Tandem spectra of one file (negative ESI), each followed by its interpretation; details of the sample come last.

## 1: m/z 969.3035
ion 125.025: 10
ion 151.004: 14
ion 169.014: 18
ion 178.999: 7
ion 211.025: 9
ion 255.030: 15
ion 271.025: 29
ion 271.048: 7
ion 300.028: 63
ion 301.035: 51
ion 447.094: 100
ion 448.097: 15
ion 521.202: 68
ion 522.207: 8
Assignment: Unassigned. Collision energy 27.5.

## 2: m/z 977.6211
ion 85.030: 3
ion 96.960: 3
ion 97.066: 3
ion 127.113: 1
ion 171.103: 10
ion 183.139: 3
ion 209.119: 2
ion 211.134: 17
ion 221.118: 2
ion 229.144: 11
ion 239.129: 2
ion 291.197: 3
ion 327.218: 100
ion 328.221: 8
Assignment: No confident match or formula. Collision energy 27.5.

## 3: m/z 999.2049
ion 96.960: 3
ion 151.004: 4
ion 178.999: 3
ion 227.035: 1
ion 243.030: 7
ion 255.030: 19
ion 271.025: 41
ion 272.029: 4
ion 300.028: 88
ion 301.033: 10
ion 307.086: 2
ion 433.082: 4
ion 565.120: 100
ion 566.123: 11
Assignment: Not annotated. Collision energy 27.5.

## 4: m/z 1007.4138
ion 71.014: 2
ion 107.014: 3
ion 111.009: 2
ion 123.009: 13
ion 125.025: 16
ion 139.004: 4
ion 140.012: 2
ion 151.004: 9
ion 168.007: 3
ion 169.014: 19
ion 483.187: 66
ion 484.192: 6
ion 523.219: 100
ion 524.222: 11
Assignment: No confident match or formula. Collision energy 27.5.

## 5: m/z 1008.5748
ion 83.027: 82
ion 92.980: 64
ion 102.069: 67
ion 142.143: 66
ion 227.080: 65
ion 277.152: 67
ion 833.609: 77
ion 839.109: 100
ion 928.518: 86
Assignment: Unassigned. Collision energy 27.5.

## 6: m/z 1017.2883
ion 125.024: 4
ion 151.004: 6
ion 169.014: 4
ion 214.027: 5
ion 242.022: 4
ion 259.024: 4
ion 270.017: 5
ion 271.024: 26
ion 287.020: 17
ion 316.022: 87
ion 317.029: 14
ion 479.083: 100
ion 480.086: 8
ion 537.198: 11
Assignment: No confident match or formula. Collision energy 27.5.

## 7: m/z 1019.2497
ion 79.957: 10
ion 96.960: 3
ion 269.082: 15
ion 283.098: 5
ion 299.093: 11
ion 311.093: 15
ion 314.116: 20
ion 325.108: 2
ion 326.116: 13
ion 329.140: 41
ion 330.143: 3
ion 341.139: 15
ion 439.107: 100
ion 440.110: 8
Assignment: Unknown. Collision energy 27.5.

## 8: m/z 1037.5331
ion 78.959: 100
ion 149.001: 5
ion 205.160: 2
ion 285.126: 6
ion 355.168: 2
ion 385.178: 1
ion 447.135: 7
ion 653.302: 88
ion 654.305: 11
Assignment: Unassigned. Collision energy 27.5.

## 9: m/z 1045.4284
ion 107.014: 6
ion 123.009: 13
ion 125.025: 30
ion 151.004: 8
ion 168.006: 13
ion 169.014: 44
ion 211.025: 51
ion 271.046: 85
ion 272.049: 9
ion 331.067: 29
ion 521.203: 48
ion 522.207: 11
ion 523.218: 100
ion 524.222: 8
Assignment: No confident match or formula. Collision energy 27.5.

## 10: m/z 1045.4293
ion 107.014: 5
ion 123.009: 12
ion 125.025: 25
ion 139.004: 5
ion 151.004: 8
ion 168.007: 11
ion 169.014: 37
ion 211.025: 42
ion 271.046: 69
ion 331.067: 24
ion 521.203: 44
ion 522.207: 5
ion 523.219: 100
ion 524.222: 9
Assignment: No confident match or formula. Collision energy 27.5.

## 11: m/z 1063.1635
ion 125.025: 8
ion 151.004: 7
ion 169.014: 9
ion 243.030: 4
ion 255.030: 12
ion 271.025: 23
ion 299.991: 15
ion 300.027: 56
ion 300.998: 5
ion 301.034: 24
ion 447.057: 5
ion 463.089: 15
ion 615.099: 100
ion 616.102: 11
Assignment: No annotation. Collision energy 27.5.

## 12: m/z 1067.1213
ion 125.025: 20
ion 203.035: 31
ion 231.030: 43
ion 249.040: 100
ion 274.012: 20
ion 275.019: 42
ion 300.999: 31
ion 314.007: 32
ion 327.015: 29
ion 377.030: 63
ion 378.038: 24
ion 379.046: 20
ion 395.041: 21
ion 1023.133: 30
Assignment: Likely formula C46H36O30 ([M-H]-, ion C46H35O30-). Likely class: Tannins. Collision energy 27.5.
Peak assignments: m/z 1023.133 C45H35O28- (CO2 lost); m/z 395.041 C20H11O9-; m/z 379.046 C20H11O8-; m/z 275.019 C13H7O7-; m/z 249.040 C12H9O6-; m/z 231.030 C12H7O5-; m/z 203.035 C11H7O4-; m/z 125.025 C6H5O3-
Structure candidates for C46H36O30 [M-H]-, most likely first: O=C1OCC2OC(=O)c3cc(O)c(O)c(O)c3-c3c(O)c(O)c(O)c4c3C(=O)OC(C2OC(=O)c2cc(O)c(O)c(O)c2-c2c1cc(O)c(O)c2O)C1OC(=O)c2c-4c(O)c(O)c(O)c2C1C(O)C(O)C(O)C(O)CO: 12%; O=C(OC1COC(=O)c2cc(O)c(O)c(O)c2-c2c(cc(O)c(O)c2O)C(=O)OC1C1OC(=O)c2cc(O)c(O)c(O)c2-c2c(O)c(O)c(O)c3c2C(=O)OC1C3C1(O)OCC(O)C(O)C1O)c1cc(O)c(O)c(O)c1: 4%; none of these: 84%

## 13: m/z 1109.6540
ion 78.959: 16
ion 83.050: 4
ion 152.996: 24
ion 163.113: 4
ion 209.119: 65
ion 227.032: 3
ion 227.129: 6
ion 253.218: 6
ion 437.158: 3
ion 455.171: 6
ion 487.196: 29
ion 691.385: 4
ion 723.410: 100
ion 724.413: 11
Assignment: No annotation. Collision energy 27.5.

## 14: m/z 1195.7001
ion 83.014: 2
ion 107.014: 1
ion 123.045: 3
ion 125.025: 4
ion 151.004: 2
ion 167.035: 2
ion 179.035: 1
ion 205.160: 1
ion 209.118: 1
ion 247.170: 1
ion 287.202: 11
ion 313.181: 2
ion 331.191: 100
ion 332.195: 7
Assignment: Unassigned. Collision energy 27.5.

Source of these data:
Study organism: Syzygium hancei
Mass spectrometer: Q Exactive
Data set: Reference metabolome of Syzygium hancei, several tissues, redundant spectra removed
